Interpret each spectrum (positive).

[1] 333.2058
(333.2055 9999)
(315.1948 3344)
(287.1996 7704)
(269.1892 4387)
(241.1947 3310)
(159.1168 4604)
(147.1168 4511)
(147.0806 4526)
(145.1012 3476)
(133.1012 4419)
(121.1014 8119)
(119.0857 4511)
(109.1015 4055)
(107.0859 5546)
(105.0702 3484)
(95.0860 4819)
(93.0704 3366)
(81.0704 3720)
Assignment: Composition C20H29O4+; not identified further. Confidence 1.00. It comes off at 5.0 min.
Fragment ions: 333.2055: C20H29O4+ precursor; 241.1947: C18H25+ loss of C2H4O4; 147.0806: C10H11O+; 119.0857: C9H11+; 109.1015: C8H13+; 107.0859: C8H11+; 105.0702: C8H9+; 95.0860: C7H11+; 93.0704: C7H9+; 81.0704: C6H9+

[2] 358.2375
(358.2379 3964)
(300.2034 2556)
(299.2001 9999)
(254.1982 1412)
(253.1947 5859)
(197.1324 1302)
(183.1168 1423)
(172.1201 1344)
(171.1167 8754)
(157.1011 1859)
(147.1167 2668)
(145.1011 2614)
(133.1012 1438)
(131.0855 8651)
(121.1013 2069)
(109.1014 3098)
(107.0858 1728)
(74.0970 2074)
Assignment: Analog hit: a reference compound | C=CC1(C)C=C2C(O)CC3C(C)(C(=O)O)CCCC3(C)C2CC1 | [M+CH3CN+H]+ | delta -2.0157 | -H2. Likely C20H28O3, observed as [M+CH3CN+H]+. The link is tentative. It comes off at 5.0 min.
Fragment ions: 358.2379: C22H32NO3+ precursor; 299.2001: C20H27O2+ loss of C2H5NO; 253.1947: C19H25+; 197.1324: C15H17+; 183.1168: C14H15+; 171.1167: C13H15+; 157.1011: C12H13+; 109.1014: C8H13+; 107.0858: C8H11+

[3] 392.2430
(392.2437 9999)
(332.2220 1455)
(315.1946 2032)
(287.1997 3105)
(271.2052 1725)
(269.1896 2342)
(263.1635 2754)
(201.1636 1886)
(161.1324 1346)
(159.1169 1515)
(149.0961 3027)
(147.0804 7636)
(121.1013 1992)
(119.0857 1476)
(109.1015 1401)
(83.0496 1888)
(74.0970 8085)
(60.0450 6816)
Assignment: Composition C22H34NO5+; not identified further. Confidence 1.00. It comes off at 5.1 min.
Fragment ions: 392.2437: C22H34NO5+ precursor; 332.2220: C20H30NO3+ loss of C2H4O2; 271.2052: C19H27O+; 269.1896: C19H25O+; 201.1636: C15H21+; 161.1324: C12H17+; 149.0961: C10H13O+; 147.0804: C10H11O+; 119.0857: C9H11+; 109.1015: C8H13+; 83.0496: C5H7O+; 74.0970: C4H12N+; 60.0450: C2H6NO+

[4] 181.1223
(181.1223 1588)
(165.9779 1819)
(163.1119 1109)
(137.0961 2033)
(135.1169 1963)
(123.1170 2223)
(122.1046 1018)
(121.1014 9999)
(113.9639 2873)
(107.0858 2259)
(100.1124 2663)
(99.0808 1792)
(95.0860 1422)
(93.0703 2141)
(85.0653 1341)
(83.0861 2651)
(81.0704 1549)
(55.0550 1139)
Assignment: Composition C11H17O2+; not identified further. Confidence 1.00. It comes off at 5.1 min.
Fragment ions: 181.1223: C11H17O2+ precursor; 163.1119: C11H15O+ loss of H2O; 137.0961: C9H13O+ loss of C2H4O; 135.1169: C10H15+ loss of CH2O2; 123.1170: C9H15+ loss of C2H2O2; 107.0858: C8H11+ loss of C3H6O2; 99.0808: C6H11O+ loss of C5H6O; 95.0860: C7H11+ loss of C4H6O2; 93.0703: C7H9+ loss of C4H8O2; 85.0653: C5H9O+ loss of C6H8O; 83.0861: C6H11+ loss of C5H6O2; 81.0704: C6H9+; 55.0550: C4H7+

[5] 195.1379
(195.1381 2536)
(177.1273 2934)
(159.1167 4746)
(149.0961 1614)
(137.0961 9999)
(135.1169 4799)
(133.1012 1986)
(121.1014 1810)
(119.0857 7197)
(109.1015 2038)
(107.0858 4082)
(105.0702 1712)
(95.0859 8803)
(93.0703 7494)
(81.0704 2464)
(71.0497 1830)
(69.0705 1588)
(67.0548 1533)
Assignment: Composition C12H19O2+; not identified further. Confidence 1.00. It comes off at 5.1 min.
Fragment ions: 195.1381: C12H19O2+ precursor; 177.1273: C12H17O+ loss of H2O; 149.0961: C10H13O+ loss of C2H6O; 137.0961: C9H13O+ loss of C3H6O; 135.1169: C10H15+ loss of C2H4O2; 119.0857: C9H11+ loss of C3H8O2; 109.1015: C8H13+ loss of C4H6O2; 107.0858: C8H11+ loss of C4H8O2; 105.0702: C8H9+ loss of C4H10O2; 95.0859: C7H11+; 93.0703: C7H9+; 81.0704: C6H9+; 71.0497: C4H7O+; 69.0705: C5H9+; 67.0548: C5H7+

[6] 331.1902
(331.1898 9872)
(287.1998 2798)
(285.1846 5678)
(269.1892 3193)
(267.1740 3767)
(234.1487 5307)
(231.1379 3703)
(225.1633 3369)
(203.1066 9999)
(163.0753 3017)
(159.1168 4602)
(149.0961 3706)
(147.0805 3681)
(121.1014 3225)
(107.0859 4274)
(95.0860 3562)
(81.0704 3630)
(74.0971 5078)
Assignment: Composition C20H27O4+; not identified further. Confidence 0.99. It comes off at 5.1 min.
Fragment ions: 331.1898: C20H27O4+ precursor; 285.1846: C19H25O2+ loss of CH2O2; 267.1740: C19H23O+ loss of CH2O2 + H2O; 231.1379: C15H19O2+; 225.1633: C17H21+; 203.1066: C13H15O2+; 163.0753: C10H11O2+; 149.0961: C10H13O+; 147.0805: C10H11O+; 107.0859: C8H11+; 95.0860: C7H11+; 81.0704: C6H9+

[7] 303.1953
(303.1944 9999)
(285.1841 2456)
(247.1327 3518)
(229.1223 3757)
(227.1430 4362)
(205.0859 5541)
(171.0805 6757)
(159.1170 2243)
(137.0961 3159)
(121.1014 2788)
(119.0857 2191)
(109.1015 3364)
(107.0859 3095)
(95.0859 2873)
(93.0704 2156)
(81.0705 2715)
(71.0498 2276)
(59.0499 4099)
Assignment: Composition C19H27O3+; not identified further. Confidence 1.00. It comes off at 5.1 min.
Fragment ions: 303.1944: C19H27O3+ precursor; 247.1327: C15H19O3+ loss of C4H8; 229.1223: C15H17O2+ loss of C4H10O; 227.1430: C16H19O+ loss of C3H8O2; 205.0859: C12H13O3+ loss of C7H14; 171.0805: C12H11O+; 137.0961: C9H13O+; 119.0857: C9H11+; 109.1015: C8H13+; 107.0859: C8H11+; 95.0859: C7H11+; 93.0704: C7H9+; 81.0705: C6H9+; 71.0498: C4H7O+; 59.0499: C3H7O+

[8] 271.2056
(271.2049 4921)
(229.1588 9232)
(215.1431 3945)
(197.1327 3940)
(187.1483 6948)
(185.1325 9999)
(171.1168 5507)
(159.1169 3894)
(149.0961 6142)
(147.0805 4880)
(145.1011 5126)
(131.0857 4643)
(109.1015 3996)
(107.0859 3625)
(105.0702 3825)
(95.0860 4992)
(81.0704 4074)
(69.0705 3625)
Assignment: Composition C19H27O+; not identified further. Confidence 1.00. It comes off at 5.1 min.
Fragment ions: 271.2049: C19H27O+ precursor; 229.1588: C16H21O+ loss of C3H6; 215.1431: C15H19O+ loss of C4H8; 197.1327: C15H17+ loss of C4H10O; 187.1483: C14H19+ loss of C5H8O; 185.1325: C14H17+ loss of C5H10O; 171.1168: C13H15+; 149.0961: C10H13O+; 147.0805: C10H11O+; 109.1015: C8H13+; 107.0859: C8H11+; 105.0702: C8H9+; 95.0860: C7H11+; 81.0704: C6H9+; 69.0705: C5H9+

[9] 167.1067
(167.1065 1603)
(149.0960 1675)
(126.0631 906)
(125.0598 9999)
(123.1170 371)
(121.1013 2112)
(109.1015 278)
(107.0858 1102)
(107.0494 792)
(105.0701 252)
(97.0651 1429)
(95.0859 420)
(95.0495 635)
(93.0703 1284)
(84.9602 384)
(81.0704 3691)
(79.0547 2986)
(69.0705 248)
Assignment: Composition C10H15O2+; not identified further. Confidence 1.00. It comes off at 5.1 min.
Fragment ions: 167.1065: C10H15O2+ precursor; 149.0960: C10H13O+ loss of H2O; 125.0598: C7H9O2+ loss of C3H6; 107.0858: C8H11+ loss of C2H4O2; 107.0494: C7H7O+ loss of C3H8O; 97.0651: C6H9O+ loss of C4H6O; 95.0859: C7H11+ loss of C3H4O2; 95.0495: C6H7O+ loss of C4H8O; 93.0703: C7H9+ loss of C3H6O2; 81.0704: C6H9+ loss of C4H6O2; 79.0547: C6H7+ loss of C4H8O2

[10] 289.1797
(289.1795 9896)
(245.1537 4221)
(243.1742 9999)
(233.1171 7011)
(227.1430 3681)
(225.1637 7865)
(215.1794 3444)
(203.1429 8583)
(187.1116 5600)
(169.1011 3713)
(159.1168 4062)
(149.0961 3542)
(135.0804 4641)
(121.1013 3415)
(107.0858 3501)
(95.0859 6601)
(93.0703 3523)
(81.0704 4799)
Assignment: Ion C18H25O3+, likely [M+H]+ of C18H24O3; structure open. Confidence 0.84. It comes off at 5.1 min.
Fragment ions: 289.1795: C18H25O3+ precursor; 245.1537: C16H21O2+ loss of C2H4O; 243.1742: C17H23O+ loss of CH2O2; 233.1171: C14H17O3+ loss of C4H8; 227.1430: C16H19O+ loss of C2H6O2; 225.1637: C17H21+ loss of CH2O2 + H2O; 215.1794: C16H23+ loss of C2H2O3; 203.1429: C14H19O+ loss of C4H6O2; 187.1116: C13H15O+; 169.1011: C13H13+; 149.0961: C10H13O+; 135.0804: C9H11O+; 107.0858: C8H11+; 95.0859: C7H11+; 93.0703: C7H9+; 81.0704: C6H9+

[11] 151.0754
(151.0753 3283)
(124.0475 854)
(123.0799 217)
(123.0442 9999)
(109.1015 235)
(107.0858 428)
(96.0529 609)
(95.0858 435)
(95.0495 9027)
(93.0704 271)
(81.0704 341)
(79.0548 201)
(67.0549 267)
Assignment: Composition C9H11O2+; not identified further. Confidence 1.00. It comes off at 5.1 min.
Fragment ions: 151.0753: C9H11O2+ precursor; 123.0442: C7H7O2+ loss of C2H4; 107.0858: C8H11+ loss of CO2; 95.0858: C7H11+ loss of C2O2; 95.0495: C6H7O+ loss of C3H4O

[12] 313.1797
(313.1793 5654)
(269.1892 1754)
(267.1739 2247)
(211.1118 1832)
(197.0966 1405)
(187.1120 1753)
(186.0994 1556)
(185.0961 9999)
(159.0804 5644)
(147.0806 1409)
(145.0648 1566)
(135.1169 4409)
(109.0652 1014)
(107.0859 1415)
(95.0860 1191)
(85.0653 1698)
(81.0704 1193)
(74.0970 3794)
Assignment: Composition C20H25O3+; not identified further. Confidence 1.00. It comes off at 5.1 min.
Fragment ions: 313.1793: C20H25O3+ precursor; 267.1739: C19H23O+ loss of CH2O2; 211.1118: C15H15O+; 197.0966: C14H13O+; 187.1120: C13H15O+; 185.0961: C13H13O+; 159.0804: C11H11O+; 147.0806: C10H11O+; 145.0648: C10H9O+; 135.1169: C10H15+; 109.0652: C7H9O+; 107.0859: C8H11+; 95.0860: C7H11+; 85.0653: C5H9O+; 81.0704: C6H9+

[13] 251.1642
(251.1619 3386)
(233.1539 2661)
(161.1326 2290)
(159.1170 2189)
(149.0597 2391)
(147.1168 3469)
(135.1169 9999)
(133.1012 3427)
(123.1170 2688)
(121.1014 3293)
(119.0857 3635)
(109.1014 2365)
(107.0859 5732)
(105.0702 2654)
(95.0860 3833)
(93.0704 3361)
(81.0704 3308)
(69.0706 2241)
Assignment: Ion C15H23O3+, likely [M+H]+ of C15H22O3; structure open. Confidence 0.92. It comes off at 5.1 min.
Fragment ions: 251.1619: C15H23O3+ precursor; 233.1539: C15H21O2+ loss of H2O; 161.1326: C12H17+ loss of C3H6O3; 149.0597: C9H9O2+; 135.1169: C10H15+; 123.1170: C9H15+; 119.0857: C9H11+; 109.1014: C8H13+; 107.0859: C8H11+; 105.0702: C8H9+; 95.0860: C7H11+; 93.0704: C7H9+; 81.0704: C6H9+; 69.0706: C5H9+

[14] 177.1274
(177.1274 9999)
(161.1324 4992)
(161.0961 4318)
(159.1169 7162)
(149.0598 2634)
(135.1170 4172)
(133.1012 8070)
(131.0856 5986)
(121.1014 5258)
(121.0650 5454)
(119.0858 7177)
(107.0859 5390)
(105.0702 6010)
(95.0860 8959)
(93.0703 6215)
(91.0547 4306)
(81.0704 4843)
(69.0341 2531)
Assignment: Composition C12H17O+; not identified further. Confidence 1.00. It comes off at 5.1 min.
Fragment ions: 177.1274: C12H17O+ precursor; 161.0961: C11H13O+ loss of CH4; 135.1170: C10H15+ loss of C2H2O; 121.0650: C8H9O+ loss of C4H8; 119.0858: C9H11+ loss of C3H6O; 107.0859: C8H11+ loss of C4H6O; 105.0702: C8H9+ loss of C4H8O; 95.0860: C7H11+ loss of C5H6O; 93.0703: C7H9+ loss of C5H8O; 91.0547: C7H7+ loss of C5H10O; 81.0704: C6H9+ loss of C6H8O; 69.0341: C4H5O+

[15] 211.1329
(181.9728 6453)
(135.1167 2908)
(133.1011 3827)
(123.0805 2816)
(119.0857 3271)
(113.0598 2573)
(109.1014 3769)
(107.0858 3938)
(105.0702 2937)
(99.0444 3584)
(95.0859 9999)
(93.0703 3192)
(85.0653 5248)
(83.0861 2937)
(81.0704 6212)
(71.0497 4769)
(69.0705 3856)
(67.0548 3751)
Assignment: Ion C12H19O3+, likely [M+H]+ of C12H18O3; structure open. Confidence 0.91. It comes off at 5.1 min.
Fragment ions: 135.1167: C10H15+ loss of C2H4O3; 123.0805: C8H11O+ loss of C4H8O2; 119.0857: C9H11+ loss of C3H8O3; 113.0598: C6H9O2+ loss of C6H10O; 109.1014: C8H13+; 107.0858: C8H11+; 105.0702: C8H9+; 99.0444: C5H7O2+; 95.0859: C7H11+; 93.0703: C7H9+; 85.0653: C5H9O+; 83.0861: C6H11+; 81.0704: C6H9+; 71.0497: C4H7O+; 69.0705: C5H9+; 67.0548: C5H7+

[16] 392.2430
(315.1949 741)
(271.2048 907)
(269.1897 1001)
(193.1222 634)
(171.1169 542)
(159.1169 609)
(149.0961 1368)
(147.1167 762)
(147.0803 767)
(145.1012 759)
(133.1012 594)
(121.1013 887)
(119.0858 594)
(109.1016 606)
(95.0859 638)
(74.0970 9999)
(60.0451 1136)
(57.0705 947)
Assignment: Composition C22H34NO5+; not identified further. Confidence 1.00. It comes off at 5.1 min.
Fragment ions: 269.1897: C19H25O+; 193.1222: C12H17O2+; 171.1169: C13H15+; 149.0961: C10H13O+; 147.0803: C10H11O+; 119.0858: C9H11+; 109.1016: C8H13+; 95.0859: C7H11+; 74.0970: C4H12N+; 60.0451: C2H6NO+; 57.0705: C4H9+

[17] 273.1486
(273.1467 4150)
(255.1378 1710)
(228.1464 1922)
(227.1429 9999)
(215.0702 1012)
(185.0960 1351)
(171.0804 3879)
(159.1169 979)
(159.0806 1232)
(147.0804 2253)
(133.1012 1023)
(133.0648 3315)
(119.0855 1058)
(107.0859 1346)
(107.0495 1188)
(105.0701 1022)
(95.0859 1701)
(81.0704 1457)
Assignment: Composition C17H21O3+; not identified further. Confidence 1.00. It comes off at 5.2 min.
Fragment ions: 273.1467: C17H21O3+ precursor; 255.1378: C17H19O2+ loss of H2O; 227.1429: C16H19O+ loss of CH2O2; 215.0702: C13H11O3+ loss of C4H10; 185.0960: C13H13O+ loss of C4H8O2; 171.0804: C12H11O+; 159.0806: C11H11O+; 147.0804: C10H11O+; 133.0648: C9H9O+; 119.0855: C9H11+; 107.0859: C8H11+; 107.0495: C7H7O+; 105.0701: C8H9+; 95.0859: C7H11+; 81.0704: C6H9+

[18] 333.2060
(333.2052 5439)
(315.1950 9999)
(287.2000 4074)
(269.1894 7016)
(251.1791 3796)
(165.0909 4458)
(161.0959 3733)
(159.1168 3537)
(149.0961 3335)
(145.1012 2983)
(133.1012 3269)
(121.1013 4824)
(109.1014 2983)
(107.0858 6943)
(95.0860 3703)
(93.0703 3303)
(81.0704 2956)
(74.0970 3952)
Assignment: Composition C20H29O4+; not identified further. Confidence 1.00. It comes off at 5.2 min.
Fragment ions: 333.2052: C20H29O4+ precursor; 315.1950: C20H27O3+ loss of H2O; 287.2000: C19H27O2+ loss of CH2O2; 251.1791: C19H23+ loss of CH6O4; 165.0909: C10H13O2+; 161.0959: C11H13O+; 149.0961: C10H13O+; 109.1014: C8H13+; 107.0858: C8H11+; 95.0860: C7H11+; 93.0703: C7H9+; 81.0704: C6H9+

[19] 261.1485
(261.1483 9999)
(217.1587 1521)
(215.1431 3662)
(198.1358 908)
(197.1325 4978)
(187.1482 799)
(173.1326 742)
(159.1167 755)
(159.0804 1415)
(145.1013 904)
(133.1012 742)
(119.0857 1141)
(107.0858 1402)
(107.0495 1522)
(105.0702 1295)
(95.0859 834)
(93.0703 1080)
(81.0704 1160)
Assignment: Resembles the [M+H-H2O]+ spectrum of 7-hydroxy-1,4a-dimethyl-9-oxo-7-propan-2-yl-2,3,4,4b,5,6,10,10a-octahydrophenanthrene-1-carboxylic acid (CC(C)C1(O)C=C2C(=O)CC3C(C)(C(=O)O)CCCC3(C)C2CC1, m/z 317.2111); the precursor differs by -C4H8. Ion formula C16H21O3+. The scaffold is a hypothesis. It comes off at 5.2 min.
Fragment ions: 261.1483: C16H21O3+ precursor; 215.1431: C15H19O+ loss of CH2O2; 197.1325: C15H17+ loss of CH2O2 + H2O; 187.1482: C14H19+ loss of C2H2O3; 173.1326: C13H17+ loss of C3H4O3; 159.0804: C11H11O+; 119.0857: C9H11+; 107.0858: C8H11+; 107.0495: C7H7O+; 105.0702: C8H9+; 95.0859: C7H11+; 93.0703: C7H9+; 81.0704: C6H9+

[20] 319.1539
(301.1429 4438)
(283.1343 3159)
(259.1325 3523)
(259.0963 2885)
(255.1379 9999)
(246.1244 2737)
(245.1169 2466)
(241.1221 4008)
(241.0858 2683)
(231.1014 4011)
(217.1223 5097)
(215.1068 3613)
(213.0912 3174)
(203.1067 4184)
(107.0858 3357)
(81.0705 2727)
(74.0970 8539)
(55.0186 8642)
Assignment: Ion C18H23O5+, likely [M+H]+ of C18H22O5; structure open. Confidence 0.90. It comes off at 5.2 min.
Fragment ions: 301.1429: C18H21O4+ loss of H2O; 283.1343: C18H19O3+ loss of 2 H2O; 259.1325: C16H19O3+ loss of C2H4O2; 259.0963: C15H15O4+ loss of C3H8O; 255.1379: C17H19O2+ loss of CH2O2 + H2O; 246.1244: C15H18O3+•; 245.1169: C15H17O3+ loss of C3H6O2; 241.1221: C16H17O2+ loss of C2H6O3; 241.0858: C15H13O3+ loss of C3H10O2; 231.1014: C14H15O3+ loss of C4H8O2; 217.1223: C14H17O2+; 215.1068: C14H15O2+; 213.0912: C14H13O2+; 203.1067: C13H15O2+; 107.0858: C8H11+; 81.0705: C6H9+; 55.0186: C3H3O+

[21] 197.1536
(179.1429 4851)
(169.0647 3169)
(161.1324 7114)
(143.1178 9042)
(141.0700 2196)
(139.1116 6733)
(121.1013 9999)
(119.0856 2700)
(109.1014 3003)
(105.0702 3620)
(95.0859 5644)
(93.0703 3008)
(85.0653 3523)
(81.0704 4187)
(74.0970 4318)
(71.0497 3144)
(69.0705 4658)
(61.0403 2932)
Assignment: Composition C12H21O2+; not identified further. Confidence 0.99. It comes off at 5.2 min.
Fragment ions: 179.1429: C12H19O+ loss of H2O; 161.1324: C12H17+ loss of 2 H2O; 139.1116: C9H15O+ loss of C3H6O; 119.0856: C9H11+ loss of C3H10O2; 109.1014: C8H13+ loss of C4H8O2; 105.0702: C8H9+ loss of C4H12O2; 95.0859: C7H11+; 93.0703: C7H9+; 85.0653: C5H9O+; 81.0704: C6H9+; 71.0497: C4H7O+; 69.0705: C5H9+

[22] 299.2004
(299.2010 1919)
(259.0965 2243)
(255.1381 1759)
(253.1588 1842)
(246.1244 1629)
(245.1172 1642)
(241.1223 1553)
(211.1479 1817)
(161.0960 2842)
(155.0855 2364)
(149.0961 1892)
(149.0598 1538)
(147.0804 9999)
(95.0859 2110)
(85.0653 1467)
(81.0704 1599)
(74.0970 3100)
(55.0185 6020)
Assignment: Composition C20H27O2+; not identified further. Confidence 0.99. It comes off at 5.2 min.
Fragment ions: 299.2010: C20H27O2+ precursor; 255.1381: C17H19O2+ loss of C3H8; 253.1588: C18H21O+ loss of C2H6O; 241.1223: C16H17O2+ loss of C4H10; 211.1479: C16H19+ loss of C4H8O2; 161.0960: C11H13O+; 155.0855: C12H11+; 149.0961: C10H13O+; 149.0598: C9H9O2+; 147.0804: C10H11O+; 95.0859: C7H11+; 85.0653: C5H9O+; 81.0704: C6H9+; 55.0185: C3H3O+

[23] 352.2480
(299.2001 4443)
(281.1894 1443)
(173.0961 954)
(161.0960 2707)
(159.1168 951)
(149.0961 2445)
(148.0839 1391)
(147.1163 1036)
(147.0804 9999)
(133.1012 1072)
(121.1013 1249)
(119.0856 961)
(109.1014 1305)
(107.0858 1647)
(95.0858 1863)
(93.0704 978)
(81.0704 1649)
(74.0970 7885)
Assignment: Composition C20H34NO4+; not identified further. Confidence 1.00. It comes off at 5.2 min.
Fragment ions: 299.2001: C20H27O2+ loss of 2 H2O + NH3; 281.1894: C20H25O+ loss of H9NO3; 173.0961: C12H13O+; 161.0960: C11H13O+; 149.0961: C10H13O+; 147.0804: C10H11O+; 119.0856: C9H11+; 109.1014: C8H13+; 107.0858: C8H11+; 95.0858: C7H11+; 93.0704: C7H9+; 81.0704: C6H9+

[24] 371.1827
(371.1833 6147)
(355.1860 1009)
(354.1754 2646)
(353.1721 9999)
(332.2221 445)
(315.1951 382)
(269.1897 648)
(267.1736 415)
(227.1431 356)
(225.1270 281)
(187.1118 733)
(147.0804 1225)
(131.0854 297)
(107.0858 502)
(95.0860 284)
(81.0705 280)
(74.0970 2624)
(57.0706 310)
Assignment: Composition C20H28NaO5+; not identified further. Confidence 0.97. It comes off at 5.2 min.
Fragment ions: 371.1833: C20H28NaO5+ precursor; 353.1721: C20H26NaO4+ loss of H2O; 269.1897: C19H25O+; 187.1118: C13H15O+; 147.0804: C10H11O+; 107.0858: C8H11+

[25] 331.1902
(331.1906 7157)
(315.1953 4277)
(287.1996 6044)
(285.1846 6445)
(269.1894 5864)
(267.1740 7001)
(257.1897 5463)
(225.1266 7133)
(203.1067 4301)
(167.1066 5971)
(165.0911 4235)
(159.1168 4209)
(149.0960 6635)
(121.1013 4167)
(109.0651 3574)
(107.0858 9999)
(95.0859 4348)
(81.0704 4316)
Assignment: Composition C20H27O4+; not identified further. Confidence 0.99. It comes off at 5.2 min.
Fragment ions: 331.1906: C20H27O4+ precursor; 285.1846: C19H25O2+ loss of CH2O2; 267.1740: C19H23O+ loss of CH2O2 + H2O; 257.1897: C18H25O+ loss of C2H2O3; 203.1067: C13H15O2+; 167.1066: C10H15O2+; 165.0911: C10H13O2+; 149.0960: C10H13O+; 109.0651: C7H9O+; 107.0858: C8H11+; 95.0859: C7H11+; 81.0704: C6H9+

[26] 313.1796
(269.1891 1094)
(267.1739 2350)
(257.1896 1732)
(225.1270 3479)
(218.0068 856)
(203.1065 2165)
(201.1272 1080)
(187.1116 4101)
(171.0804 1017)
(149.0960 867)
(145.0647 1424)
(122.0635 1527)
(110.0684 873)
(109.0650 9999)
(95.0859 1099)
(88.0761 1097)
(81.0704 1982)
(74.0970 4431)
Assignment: Composition C20H25O3+; not identified further. Confidence 1.00. It comes off at 5.2 min.
Fragment ions: 267.1739: C19H23O+ loss of CH2O2; 257.1896: C18H25O+ loss of C2O2; 225.1270: C16H17O+ loss of C4H8O2; 203.1065: C13H15O2+; 201.1272: C14H17O+; 187.1116: C13H15O+; 171.0804: C12H11O+; 149.0960: C10H13O+; 145.0647: C10H9O+; 109.0650: C7H9O+; 95.0859: C7H11+; 81.0704: C6H9+

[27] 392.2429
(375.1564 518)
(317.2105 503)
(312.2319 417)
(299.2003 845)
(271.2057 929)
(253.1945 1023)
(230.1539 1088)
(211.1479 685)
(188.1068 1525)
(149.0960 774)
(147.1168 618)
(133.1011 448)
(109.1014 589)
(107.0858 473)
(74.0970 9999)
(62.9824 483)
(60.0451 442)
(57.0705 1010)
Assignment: Composition C22H34NO5+; not identified further. Confidence 0.95. It comes off at 5.2 min.
Fragment ions: 312.2319: C21H30NO+ loss of CH4O4; 299.2003: C20H27O2+ loss of C2H7NO3; 271.2057: C19H27O+; 253.1945: C19H25+; 230.1539: C15H20NO+; 211.1479: C16H19+; 188.1068: C12H14NO+; 149.0960: C10H13O+; 109.1014: C8H13+; 107.0858: C8H11+; 74.0970: C4H12N+; 60.0451: C2H6NO+; 57.0705: C4H9+

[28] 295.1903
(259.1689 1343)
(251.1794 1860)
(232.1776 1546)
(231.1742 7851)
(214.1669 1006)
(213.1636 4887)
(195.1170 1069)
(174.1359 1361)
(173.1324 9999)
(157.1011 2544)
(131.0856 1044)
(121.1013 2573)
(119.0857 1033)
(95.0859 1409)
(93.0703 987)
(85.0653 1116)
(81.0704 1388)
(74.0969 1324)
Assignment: Ion C17H27O4+, likely [M+H]+ of C17H26O4; structure open. Confidence 0.95. It comes off at 5.2 min.
Fragment ions: 259.1689: C17H23O2+ loss of 2 H2O; 231.1742: C16H23O+ loss of CH2O2 + H2O; 213.1636: C16H21+ loss of CH6O4; 195.1170: C15H15+; 173.1324: C13H17+; 157.1011: C12H13+; 119.0857: C9H11+; 95.0859: C7H11+; 93.0703: C7H9+; 85.0653: C5H9O+; 81.0704: C6H9+

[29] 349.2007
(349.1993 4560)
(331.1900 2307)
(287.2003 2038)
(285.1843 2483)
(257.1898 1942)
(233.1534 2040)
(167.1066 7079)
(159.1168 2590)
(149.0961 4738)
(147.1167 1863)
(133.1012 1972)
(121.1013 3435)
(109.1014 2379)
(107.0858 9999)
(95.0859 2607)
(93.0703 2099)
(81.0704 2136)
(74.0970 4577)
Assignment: Composition C20H29O5+; not identified further. Confidence 1.00. It comes off at 5.2 min.
Fragment ions: 349.1993: C20H29O5+ precursor; 331.1900: C20H27O4+ loss of H2O; 287.2003: C19H27O2+ loss of CH2O3; 257.1898: C18H25O+ loss of C2H4O4; 233.1534: C15H21O2+; 167.1066: C10H15O2+; 149.0961: C10H13O+; 109.1014: C8H13+; 107.0858: C8H11+; 95.0859: C7H11+; 93.0703: C7H9+; 81.0704: C6H9+

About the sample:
Source given for the study: environmental samples
Acquired on: Q Exactive HF
Preparation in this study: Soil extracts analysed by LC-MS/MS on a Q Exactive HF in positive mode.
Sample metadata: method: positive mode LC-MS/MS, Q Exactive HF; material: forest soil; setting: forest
Data set: Tuebingen Forest Soil Meta-Metabolome
Accession: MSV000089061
